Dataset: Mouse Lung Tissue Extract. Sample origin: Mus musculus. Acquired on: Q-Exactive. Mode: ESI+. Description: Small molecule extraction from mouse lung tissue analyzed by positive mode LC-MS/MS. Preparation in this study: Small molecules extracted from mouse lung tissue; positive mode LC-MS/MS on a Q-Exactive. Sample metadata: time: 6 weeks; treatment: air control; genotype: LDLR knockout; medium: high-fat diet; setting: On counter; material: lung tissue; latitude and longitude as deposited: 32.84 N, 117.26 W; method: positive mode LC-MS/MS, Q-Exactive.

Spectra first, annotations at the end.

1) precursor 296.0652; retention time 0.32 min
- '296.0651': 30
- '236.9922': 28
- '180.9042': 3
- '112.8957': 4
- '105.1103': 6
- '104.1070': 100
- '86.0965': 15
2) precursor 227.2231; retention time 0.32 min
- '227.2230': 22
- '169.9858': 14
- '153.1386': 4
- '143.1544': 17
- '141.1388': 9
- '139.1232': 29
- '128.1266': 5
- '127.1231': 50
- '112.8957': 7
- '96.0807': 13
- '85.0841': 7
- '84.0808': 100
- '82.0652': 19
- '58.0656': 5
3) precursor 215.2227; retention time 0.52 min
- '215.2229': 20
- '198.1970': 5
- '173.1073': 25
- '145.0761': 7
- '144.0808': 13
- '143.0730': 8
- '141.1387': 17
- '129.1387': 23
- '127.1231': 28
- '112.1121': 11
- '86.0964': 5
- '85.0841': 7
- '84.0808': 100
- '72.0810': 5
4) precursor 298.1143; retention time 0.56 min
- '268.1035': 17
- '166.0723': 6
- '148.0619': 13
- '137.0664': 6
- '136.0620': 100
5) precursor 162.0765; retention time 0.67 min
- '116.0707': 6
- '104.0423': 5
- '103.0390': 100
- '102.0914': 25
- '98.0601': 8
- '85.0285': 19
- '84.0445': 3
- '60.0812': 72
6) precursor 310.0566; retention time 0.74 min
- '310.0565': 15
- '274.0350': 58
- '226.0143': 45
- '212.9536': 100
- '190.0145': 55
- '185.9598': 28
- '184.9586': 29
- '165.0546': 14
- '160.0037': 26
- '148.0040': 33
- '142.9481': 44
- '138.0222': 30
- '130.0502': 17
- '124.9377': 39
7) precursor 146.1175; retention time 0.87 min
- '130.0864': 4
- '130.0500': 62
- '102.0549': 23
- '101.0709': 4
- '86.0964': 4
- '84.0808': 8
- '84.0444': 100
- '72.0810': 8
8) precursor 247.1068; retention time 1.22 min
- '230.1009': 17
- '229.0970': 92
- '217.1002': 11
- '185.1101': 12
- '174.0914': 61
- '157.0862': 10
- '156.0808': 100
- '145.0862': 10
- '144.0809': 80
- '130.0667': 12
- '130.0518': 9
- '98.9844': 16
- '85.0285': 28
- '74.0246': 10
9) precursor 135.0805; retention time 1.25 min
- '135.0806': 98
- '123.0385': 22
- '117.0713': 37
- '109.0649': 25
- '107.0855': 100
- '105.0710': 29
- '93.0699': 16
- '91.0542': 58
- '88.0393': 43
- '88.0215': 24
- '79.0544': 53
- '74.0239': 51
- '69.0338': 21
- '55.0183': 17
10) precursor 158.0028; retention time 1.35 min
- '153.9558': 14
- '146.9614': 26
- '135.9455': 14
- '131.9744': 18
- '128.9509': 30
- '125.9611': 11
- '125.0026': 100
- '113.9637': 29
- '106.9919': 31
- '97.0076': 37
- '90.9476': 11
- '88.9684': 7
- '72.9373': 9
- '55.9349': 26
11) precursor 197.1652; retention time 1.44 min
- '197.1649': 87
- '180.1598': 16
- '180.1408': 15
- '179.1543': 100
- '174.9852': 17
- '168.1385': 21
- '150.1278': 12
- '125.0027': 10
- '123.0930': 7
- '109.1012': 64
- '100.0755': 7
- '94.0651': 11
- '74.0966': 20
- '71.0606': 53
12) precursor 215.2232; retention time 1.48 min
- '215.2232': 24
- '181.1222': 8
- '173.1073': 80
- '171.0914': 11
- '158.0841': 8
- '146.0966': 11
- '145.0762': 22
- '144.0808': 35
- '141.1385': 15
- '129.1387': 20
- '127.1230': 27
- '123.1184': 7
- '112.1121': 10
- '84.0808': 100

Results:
1 (296.0652): Fragment formulas: 236.9922 C5H11KO6P+, 104.1070 C5H14NO+. [M+K]+ of C8H20NO6P: Glycero-3-phosphocholine, C[N+](C)(C)CCOP(=O)([O-])OCC(O)CO. Class: Glycerophospholipids. Confidence 0.95.
Structure candidates for C8H20NO6P [M+K]+, most likely first: 0.95 Glycero-3-phosphocholine, C[N+](C)(C)CCOP(=O)([O-])OCC(O)CO; 0.05 other
2 (227.2231): C12H27N4+; most likely C12H26N4 as [M+H]+. No structure assigned.
Structure candidates for C12H26N4 [M+H]+, most likely first: 0.28 1,5,9,13-tetrazacyclohexadec-13-ene, C1=NCCCNCCCNCCCNCC1; 0.06 2-[4-(1,3-diazinan-2-yl)butyl]-1,3-diazinane, C1CNC(CCCCC2NCCCN2)NC1; 0.05 1,4,8,11-tetrazabicyclo[6.6.2]hexadecane, C1CNCCN2CCCNCCN(C1)CC2; 0.03 1-[4-(1,3-diazinan-2-yl)butyl]-1,3-diazinane, C1CNC(CCCCN2CCCNC2)NC1; 0.58 other
3 (215.2227): C11H27N4+; most likely C11H26N4 as [M+H]+. No structure assigned. Class: Organonitrogen compounds.
Structure candidates for C11H26N4 [M+H]+, most likely first: 0.24 C=NCCCNCCCCNCCCN; 0.03 CC(=N)CCNCCCCNCCCN (in silico); 0.73 other
4 (298.1143): Composition C11H16N5O5+; not identified further. Class: Purine nucleosides.
5 (162.0765): Composition C6H12NO4+; not identified further.
Structure candidates for C6H11NO4 [M+H]+, most likely first: 0.05 3-aminoadipic acid, NC(CCC(=O)O)CC(=O)O; 0.04 Aminoadipate, NC(CCCC(=O)O)C(=O)O; 0.04 6-amino-4-hydroxy-6-oxohexanoic acid, NC(=O)CC(O)CCC(=O)O; 0.87 other
6 (310.0566): C8H17NNaO8S+; most likely C8H17NO8S as [M+Na]+. No structure assigned. This ion alone may not settle the call.
7 (146.1175): Assigned ions: 102.0549 C4H8NO2+, 84.0808 C5H10N+, 84.0444 C4H6NO+, 72.0810 C4H10N+. Composition C7H16NO2+; not identified further. Confidence 1.00.
8 (247.1068): C13H15N2O3+; most likely C13H14N2O3 as [M+H]+. No structure assigned.
Structure candidates for C13H14N2O3 [M+H]+, most likely first: 0.48 O=C(O)C1Cc2c([nH]c3ccccc23)C(CO)N1; 0.04 O=C(O)C1Cc2c([nH]c3ccccc23)CN1CO; 0.48 other
9 (135.0805): C9H11O+; most likely C9H10O as [M+H]+. No structure assigned.
Structure candidates for C9H10O [M+H]+, most likely first: 0.38 Cinnamic alcohol, OCC=Cc1ccccc1; 0.08 2-Phenylpropanal, CC(C=O)c1ccccc1; 0.54 other
10 (158.0028): No confident match or formula.
11 (197.1652): Composition C11H21N2O+; not identified further.
12 (215.2232): Assigned ions: 129.1387 C7H17N2+, 127.1230 C7H15N2+, 84.0808 C5H10N+. C11H27N4+; most likely C11H26N4 as [M+H]+. No structure assigned. Class: Organonitrogen compounds. Confidence 0.92.
Structure candidates for C11H26N4 [M+H]+, most likely first: 0.24 C=NCCCNCCCCNCCCN; 0.03 CC(=N)CCNCCCCNCCCN (in silico); 0.73 other
